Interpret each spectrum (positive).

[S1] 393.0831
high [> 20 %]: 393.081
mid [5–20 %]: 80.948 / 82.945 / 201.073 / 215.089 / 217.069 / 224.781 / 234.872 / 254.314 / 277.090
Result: No annotation. tR 6.1 min.

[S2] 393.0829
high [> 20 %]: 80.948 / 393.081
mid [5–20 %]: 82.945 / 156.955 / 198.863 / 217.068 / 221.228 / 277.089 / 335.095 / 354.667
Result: Unassigned. tR 3.9 min.

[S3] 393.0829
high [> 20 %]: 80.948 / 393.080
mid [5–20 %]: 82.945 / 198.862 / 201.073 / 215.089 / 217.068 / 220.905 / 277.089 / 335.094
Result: No confident match or formula. tR 5.0 min.

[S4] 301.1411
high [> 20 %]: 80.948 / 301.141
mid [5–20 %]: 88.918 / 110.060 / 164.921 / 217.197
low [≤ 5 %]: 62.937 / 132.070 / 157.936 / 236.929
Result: No confident match or formula. tR 4.6 min.

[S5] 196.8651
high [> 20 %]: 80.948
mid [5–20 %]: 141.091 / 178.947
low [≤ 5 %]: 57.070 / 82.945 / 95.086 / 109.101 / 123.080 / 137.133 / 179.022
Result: Not annotated. tR 4.1 min.

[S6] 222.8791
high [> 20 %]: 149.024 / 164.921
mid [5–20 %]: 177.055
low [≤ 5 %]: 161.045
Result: Not annotated. tR 5.3 min.

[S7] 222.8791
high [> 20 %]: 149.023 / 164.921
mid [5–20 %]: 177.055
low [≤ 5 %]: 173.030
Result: Unassigned. tR 5.0 min.

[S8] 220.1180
high [> 20 %]: 85.029 [C4H5O2+] / 111.044 [C6H7O2+] / 128.071 [C6H10NO2+] / 167.070 [C9H11O3+] / 170.081 [C8H12NO3+] / 188.092 [C8H14NO4+] / 188.129 / 202.108 [C9H16NO4+] / 205.158 / 220.120 [precursor]
Result: Ion C9H18NO5+, likely [M+H]+ of C9H17NO5; structure open. Class: Organooxygen compounds. Estimated probability 0.97. tR 4.2 min.

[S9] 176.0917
high [> 20 %]: 74.060 [C3H8NO+] / 84.044 [C4H6NO+] / 98.060 [C5H8NO+] / 116.071 [C5H10NO2+] / 117.055 [C5H9O3+] / 118.086 [C5H12NO2+] / 144.066 [C6H10NO3+] / 144.102 / 158.082 [C7H12NO3+] / 176.092 [precursor]
Result: Ion C7H14NO4+, likely [M+H]+ of C7H13NO4; structure open. Class: Carboxylic acids and derivatives. Estimated probability 0.93. tR 5.3 min.

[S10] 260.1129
high [> 20 %]: 214.107 [C10H16NO4+] / 245.109 / 260.113 [precursor]
mid [5–20 %]: 152.071 [C8H10NO2+] / 154.086 [C8H12NO2+] / 160.097 [C7H14NO3+] / 182.082 [C9H12NO3+] / 185.088 / 216.226 / 224.092 [C11H14NO4+]
Result: Composition C11H18NO6+; not identified further. Estimated probability 0.91. tR 5.2 min.

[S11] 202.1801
high [> 20 %]: 202.180 [precursor]
mid [5–20 %]: 102.091 [C5H12NO+]
low [≤ 5 %]: 62.060 [C2H8NO+] / 85.065 [C5H9O+] / 111.044 / 123.117 [C9H15+] / 128.071 / 142.086 / 167.107 / 184.097
Result: Level 3: C11H23NO2 | [M+H]+ | 4-Hydroxy-1-(2-hydroxyethyl)-2,2,6,6-tetramethylpiperidine or isomer | CC1(C)CC(O)CC(C)(C)N1CCO. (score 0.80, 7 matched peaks). tR 5.2 min.

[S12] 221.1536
high [> 20 %]: 79.021 / 111.080 [C7H11O+] / 137.096 [C9H13O+] / 161.096 [C11H13O+] / 165.091 [C10H13O2+] / 175.087 / 175.148 [C13H19+] / 193.159 [C13H21O+] / 203.113 / 221.152 [precursor]
Result: Composition C14H21O2+; not identified further. Estimated probability 1.00. tR 5.6 min.

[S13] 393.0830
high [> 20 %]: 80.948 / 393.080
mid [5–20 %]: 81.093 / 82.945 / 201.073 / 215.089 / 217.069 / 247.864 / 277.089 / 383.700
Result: No confident match or formula. tR 5.7 min.

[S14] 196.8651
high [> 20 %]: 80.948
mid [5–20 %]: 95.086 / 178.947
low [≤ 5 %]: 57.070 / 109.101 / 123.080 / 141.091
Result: Not annotated. tR 5.2 min.

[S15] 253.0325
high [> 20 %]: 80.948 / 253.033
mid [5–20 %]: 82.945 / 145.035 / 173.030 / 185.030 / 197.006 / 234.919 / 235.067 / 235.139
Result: Unknown. tR 6.0 min.

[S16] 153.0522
high [> 20 %]: 93.070 / 97.065 [C6H9O+] / 107.086 / 109.101 / 111.044 [C6H7O2+] / 125.060 [C7H9O2+] / 135.117 / 153.055 [precursor]
mid [5–20 %]: 134.997 / 135.081
Result: Composition C8H9O3+; not identified further. Estimated probability 0.92. tR 4.7 min.

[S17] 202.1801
high [> 20 %]: 202.180 [precursor]
mid [5–20 %]: 102.091
low [≤ 5 %]: 62.060 / 123.117 [C9H15+] / 128.071 / 142.086 / 170.081 / 184.045 / 184.082 / 184.097
Result: Composition C11H24NO2+; not identified further. This ion alone may not settle the call. Estimated probability 0.91. tR 6.0 min.

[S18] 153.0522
high [> 20 %]: 97.065 [C6H9O+] / 107.086 / 109.101 / 111.044 [C6H7O2+] / 125.060 [C7H9O2+] / 134.997 / 135.117 / 153.055 [precursor]
mid [5–20 %]: 93.070 / 121.029 [C7H5O2+]
Result: Composition C8H9O3+; not identified further. Estimated probability 0.92. tR 4.4 min.

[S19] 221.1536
high [> 20 %]: 111.080 [C7H11O+] / 137.096 [C9H13O+] / 153.091 [C9H13O2+] / 159.065 / 161.096 [C11H13O+] / 165.091 [C10H13O2+] / 175.087 / 193.159 [C13H21O+] / 203.113 / 221.153 [precursor]
Result: Composition C14H21O2+; not identified further. Estimated probability 1.00. tR 5.3 min.

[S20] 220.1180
high [> 20 %]: 85.028 [C4H5O2+] / 110.060 [C6H8NO+] / 111.044 [C6H7O2+] / 126.055 [C6H8NO2+] / 128.071 [C6H10NO2+] / 170.081 [C8H12NO3+] / 188.092 [C8H14NO4+] / 202.107 [C9H16NO4+] / 205.159 / 220.118 [precursor]
Result: Ion C9H18NO5+, likely [M+H]+ of C9H17NO5; structure open. Class: Organooxygen compounds. Estimated probability 0.98. tR 4.7 min.

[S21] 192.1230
high [> 20 %]: 98.060 [C5H8NO+] / 118.086 [C5H12NO2+] / 142.086 [C7H12NO2+] / 160.097 [C7H14NO3+] / 174.113 [C8H16NO3+] / 192.123 [precursor]
mid [5–20 %]: 74.060 [C3H8NO+] / 102.055 [C4H8NO2+] / 114.091 [C6H12NO+] / 116.071 [C5H10NO2+]
Result: Ion C8H18NO4+, likely [M+H]+ of C8H17NO4; structure open. Estimated probability 0.94. tR 4.0 min.

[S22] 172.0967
high [> 20 %]: 98.060 [C5H8NO+] / 172.097 [precursor]
mid [5–20 %]: 68.050 [C4H6N+] / 80.050 [C5H6N+] / 108.089 / 112.076 [C6H10NO+] / 126.100 / 154.086 [C8H12NO2+] / 154.095
low [≤ 5 %]: 94.073
Result: Composition C8H14NO3+; not identified further. Estimated probability 1.00. tR 6.3 min.

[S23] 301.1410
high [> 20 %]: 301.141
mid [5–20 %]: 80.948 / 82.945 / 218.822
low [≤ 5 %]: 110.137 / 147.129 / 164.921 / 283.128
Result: No confident match or formula. tR 5.7 min.

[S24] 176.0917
high [> 20 %]: 74.060 [C3H8NO+] / 84.044 [C4H6NO+] / 100.076 [C5H10NO+] / 116.071 [C5H10NO2+] / 117.055 [C5H9O3+] / 118.086 [C5H12NO2+] / 144.066 [C6H10NO3+] / 144.102 / 158.081 [C7H12NO3+] / 176.092 [precursor]
Result: Ion C7H14NO4+, likely [M+H]+ of C7H13NO4; structure open. Class: Carboxylic acids and derivatives. Estimated probability 0.92. tR 4.1 min.

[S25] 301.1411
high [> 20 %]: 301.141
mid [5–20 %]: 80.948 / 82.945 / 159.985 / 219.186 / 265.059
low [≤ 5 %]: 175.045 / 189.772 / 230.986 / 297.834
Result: No annotation. tR 4.1 min.

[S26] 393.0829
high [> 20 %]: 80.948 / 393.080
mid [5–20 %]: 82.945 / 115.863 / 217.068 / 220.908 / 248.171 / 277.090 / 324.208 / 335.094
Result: No confident match or formula. tR 4.6 min.

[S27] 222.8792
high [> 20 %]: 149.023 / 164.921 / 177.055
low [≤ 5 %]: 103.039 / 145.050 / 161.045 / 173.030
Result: Unknown. tR 3.9 min.

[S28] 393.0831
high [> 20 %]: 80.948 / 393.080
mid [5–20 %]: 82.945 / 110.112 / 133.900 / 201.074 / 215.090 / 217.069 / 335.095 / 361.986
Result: Unknown. tR 5.4 min.

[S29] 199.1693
high [> 20 %]: 69.070 [C5H9+] / 80.948 / 82.945 / 83.086 [C6H11+] / 111.117 [C8H15+] / 181.035
mid [5–20 %]: 55.055 [C4H7+] / 97.101 [C7H13+] / 123.081 / 163.148 [C12H19+]
Result: Composition C12H23O2+; not identified further. Estimated probability 1.00. tR 5.9 min.

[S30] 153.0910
high [> 20 %]: 93.070 [C7H9+] / 97.065 [C6H9O+] / 107.086 [C8H11+] / 109.101 [C8H13+] / 111.044 [C6H7O2+] / 125.060 [C7H9O2+] / 134.997 / 135.117 / 153.091 [precursor]
mid [5–20 %]: 111.080 [C7H11O+]
Result: Composition C9H13O2+; not identified further. Estimated probability 1.00. tR 5.3 min.

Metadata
Source given for the study: environmental samples
Study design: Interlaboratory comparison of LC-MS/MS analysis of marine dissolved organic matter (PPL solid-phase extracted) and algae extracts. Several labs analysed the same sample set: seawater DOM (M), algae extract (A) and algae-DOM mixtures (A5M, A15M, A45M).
Material: algae extract 5% in marine DOM
Extract: PPL solid-phase extraction
Method: laboratory 24
Title: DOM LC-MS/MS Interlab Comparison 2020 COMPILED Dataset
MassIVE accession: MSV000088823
